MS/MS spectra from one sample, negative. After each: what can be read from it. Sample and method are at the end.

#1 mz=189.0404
[109.0294, 100] <C6H5O2->; [69.0342, 23] <C4H5O->; [157.0141, 22] <C6H5O5->; [113.0243, 16] <C5H5O3->; [129.0555, 12]; [79.9571, 9]; [127.0761, 9]; [59.0131, 3]
Result: C7H9O6-; most likely C7H10O6 as [M-H]-. No structure assigned.
Chance of each structure for C7H10O6 [M-H]-: 2-methoxycarbonylpentanedioic acid, COC(=O)C(CCC(=O)O)C(=O)O (6%); 3-methoxycarbonylpentanedioic acid, COC(=O)C(CC(=O)O)CC(=O)O (4%); none of these (90%)

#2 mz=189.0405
[129.0193, 100] <C5H5O4->; [99.0087, 37] <C4H3O3->; [111.0086, 32] <C5H3O3->; [174.0168, 21] <C6H6O6-•>; [87.0086, 16] <C3H3O3->; [189.0403, 16] <precursor>; [85.0294, 11] <C4H5O2->; [113.9957, 6]; [86.0007, 4]; [108.0451, 3]
Result: Composition C7H9O6-; not identified further.

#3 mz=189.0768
[129.0557, 100] <C6H9O3->; [127.0764, 72] <C7H11O2->; [109.0297, 33] <C6H5O2->; [59.0132, 23] <C2H3O2->; [189.0767, 13] <precursor>; [111.0454, 9] <C6H7O2->; [83.0500, 8] <C5H7O->; [171.0663, 4] <C8H11O4->
Result: Composition C8H13O5-; not identified further.

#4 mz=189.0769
[59.0133, 100] <C2H3O2->; [109.0294, 62] <C6H5O2->; [85.0658, 43] <C5H9O->; [189.0768, 19] <precursor>; [127.0767, 14] <C7H11O2->; [69.9700, 9]; [113.0608, 9] <C6H9O2->; [143.8648, 5]; [79.9568, 5]; [129.0551, 5] <C6H9O3->
Result: Composition C8H13O5-; not identified further.

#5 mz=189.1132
[109.0294, 100] <C6H5O2->; [143.0713, 41] <C7H11O3->; [127.0767, 35] <C7H11O2->; [189.1127, 27] <precursor>; [143.8653, 11]; [78.9186, 6]; [160.8933, 5]; [132.9178, 5]; [79.9570, 5]; [113.0607, 4] <C6H9O2->; [99.0815, 4] <C6H11O->; [100.9532, 4]; [129.0913, 4]; [129.0376, 3]
Result: Composition C9H17O4-; not identified further.

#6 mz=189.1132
[189.1132, 100] <precursor>; [59.0134, 88] <C2H3O2->; [109.0294, 53] <C6H5O2->; [129.0922, 11] <C7H13O2->; [71.0502, 8] <C4H7O->; [78.9186, 7]; [187.0976, 7]; [129.0373, 6]; [135.1272, 6]; [171.1026, 6] <C9H15O3->; [143.8651, 6]; [113.0971, 6] <C7H13O->; [139.9991, 4]
Result: Composition C9H17O4-; not identified further.

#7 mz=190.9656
[111.0087, 100] <C5H3O3->; [83.0137, 22] <C4H3O2->; [87.0085, 16] <C3H3O3->; [102.9487, 10]; [85.0292, 10]; [190.9656, 9] <precursor>; [79.9573, 4]
Result: C5H3O6S-; most likely C5H4O6S as [M-H]-. No structure assigned.

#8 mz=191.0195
[111.0087, 100] <C5H3O3->; [87.0087, 62] <C3H3O3->; [85.0294, 36] <C4H5O2->; [57.0340, 10] <C3H5O->; [112.0121, 8]; [191.0184, 7] <precursor>; [67.0185, 7] <C4H3O->; [129.0191, 6] <C5H5O4->
Result: [M-H]- of Citric acid (C6H8O7); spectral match. O=C(O)CC(O)(CC(=O)O)C(=O)O.

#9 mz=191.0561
[191.0560, 100] <precursor>; [85.0294, 20] <C4H5O2->; [87.0087, 6] <C3H3O3->; [93.0345, 5] <C6H5O->; [127.0400, 4] <C6H7O3->; [111.0086, 4]; [59.0134, 3] <C2H3O2- acetate or sugar cross-ring ion>; [111.0450, 2] <C6H7O2->; [173.0455, 2] <C7H9O5->; [109.0294, 1] <C6H5O2->; [171.0298, 1]; [71.0134, 1] <C3H3O2->; [83.0502, 1] <C5H7O->
Result: [M-H]- of Quinic acid (C7H12O6); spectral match. O=C(O)C1(O)CC(O)C(O)C(O)C1.

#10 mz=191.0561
[111.0088, 100] <C5H3O3->; [87.0088, 51] <C3H3O3->; [85.0295, 31] <C4H5O2->; [57.0342, 7] <C3H5O->; [129.0194, 6] <C5H5O4->; [111.0450, 4] <C6H7O2->; [102.9485, 4]
Result: C7H11O6-; most likely C7H12O6 as [M-H]-. No structure assigned.
Chance of each structure for C7H12O6 [M-H]-: Quinic acid, O=C(O)C1(O)CC(O)C(O)C(O)C1 (7%); 2-hydroxy-2-(2-hydroxypropyl)butanedioic acid, CC(O)CC(O)(CC(=O)O)C(=O)O (in silico) (4%); none of these (89%)

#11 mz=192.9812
[79.9572, 100]; [192.9811, 70] <precursor>; [113.0244, 58] <C5H5O3->; [80.9650, 49] <HO3S->; [57.0341, 36] <C3H5O->; [164.9866, 10] <C4H5O5S->; [69.0652, 8]; [85.0292, 6] <C4H5O2->; [73.0291, 5] <C3H5O2->
Result: C5H5O6S-; most likely C5H6O6S as [M-H]-. No structure assigned.

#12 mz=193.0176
[79.9571, 100]; [193.0178, 18] <precursor>; [80.9648, 15] <HO3S->; [149.0275, 8] <C5H9O3S->; [111.0088, 7] <C5H3O3->
Result: C6H9O5S-; most likely C6H10O5S as [M-H]-. No structure assigned.
Chance of each structure for C6H10O5S [M-H]-: 2-(2-methylprop-2-enoyloxy)ethanesulfonic acid, C=C(C)C(=O)OCCS(=O)(=O)O (12%); none of these (88%)

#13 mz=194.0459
[93.0345, 100] <C6H5O->; [150.0560, 92] <C8H8NO2->; [194.0454, 18] <precursor>; [92.0264, 16] <C6H4O-•>; [69.9566, 9]; [123.0447, 5] <C7H7O2->; [148.0400, 4] <C8H6NO2->; [121.0296, 3] <C7H5O2->
Result: [M-H]-, C9H9NO4, O=C(O)CNC(=O)c1cccc(O)c1, m-Hydroxyhippuric acid [level 2] Alternative with the same formula: Salicyluric acid (O=C(O)CN=C(O)c1ccccc1O).

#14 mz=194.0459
[100.0040, 100] <C3H2NO3->; [93.0345, 96] <C6H5O->; [74.0245, 32] <C2H4NO2->; [150.0560, 17] <C8H8NO2->; [180.0287, 15]; [194.0460, 6] <precursor>; [69.9928, 4] <C2NO2->
Result: Composition C9H8NO4-; not identified further.

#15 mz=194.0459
[93.0345, 100] <C6H5O->; [150.0557, 99] <C8H8NO2->; [122.0610, 93] <C7H8NO->; [158.8465, 34]; [70.9107, 33]; [67.0181, 14] <C4H3O->; [82.0292, 12] <C4H4NO->; [132.0455, 10] <C8H6NO->
Result: C9H8NO4-; most likely C9H9NO4 as [M-H]-. No structure assigned.
Chance of each structure for C9H9NO4 [M-H]-: 2-[[(E)-3-(furan-2-yl)prop-2-enoyl]amino]acetic acid, O=C(O)CNC(=O)C=Cc1ccco1 (46%); 3-(furan-2-yl)-5-oxopyrrolidine-2-carboxylic acid, O=C1CC(c2ccco2)C(C(=O)O)N1 (6%); none of these (48%)

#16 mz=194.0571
[93.0456, 100] <C5H5N2->; [150.0673, 97] <C7H8N3O->; [108.0566, 12] <C5H6N3->; [100.0039, 12] <C3H2NO3->; [70.0292, 11] <C3H4NO->; [67.0298, 6] <C3H3N2->; [96.9696, 6]; [78.9585, 5]; [173.9276, 3]
Result: C8H8N3O3-; most likely C8H9N3O3 as [M-H]-. No structure assigned.
Chance of each structure for C8H9N3O3 [M-H]-: O=C(O)CNC(=O)C=Cc1cnc[nH]1 (in silico) (21%); none of these (79%)

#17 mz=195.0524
[195.0524, 100] <precursor>; [180.0287, 26] <C6H4N4O3-•>; [124.0514, 26] <C5H6N3O->; [123.0073, 15] <C4HN3O2-•>; [121.9994, 3] <C4N3O2->; [152.0469, 3] <C6H6N3O2->; [174.9774, 3]; [55.9398, 2]
Result: C7H7N4O3-; most likely C7H8N4O3 as [M-H]-. No structure assigned.
Chance of each structure for C7H8N4O3 [M-H]-: 6,8-dihydroxy-3,7-dimethylpurin-2-one, Cn1c(=O)[nH]c(=O)c2c1[nH]c(=O)n2C (44%); Cn1c(=O)[nH]c(=O)c2[nH]c(=O)n(C)c21 (13%); Cn1c(=O)n(C)c2c(=O)[nH]c(=O)[nH]c21 (11%); CNc1c2n(c(=O)n1C)C(=O)NC2=O (10%); none of these (22%)

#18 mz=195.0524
[195.0522, 100] <precursor>; [180.0286, 22] <C6H4N4O3-•>; [110.0358, 14] <C4H4N3O->; [137.0228, 11] <C5H3N3O2-•>; [138.0302, 7] <C5H4N3O2->; [160.8421, 4]; [83.0246, 2] <C3H3N2O->; [111.0198, 2] <C4H3N2O2->; [123.0067, 1]; [68.0009, 1]; [108.0212, 1]
Result: C7H7N4O3-; most likely C7H8N4O3 as [M-H]-. No structure assigned.
Chance of each structure for C7H8N4O3 [M-H]-: 1,7-dimethyluric acid, Cn1c(=O)[nH]c2[nH]c(=O)n(C)c2c1=O (39%); 6,8-dihydroxy-3,7-dimethylpurin-2-one, Cn1c(=O)[nH]c(=O)c2c1[nH]c(=O)n2C (7%); 3-hydroxy-1,8-dimethyl-7H-purine-2,6-dione, Cc1nc2c([nH]1)c(=O)n(C)c(=O)n2O (5%); 1,9-dimethyluric acid, Cn1c(=O)[nH]c2c([nH]c(=O)n2C)c1=O (3%); none of these (46%)
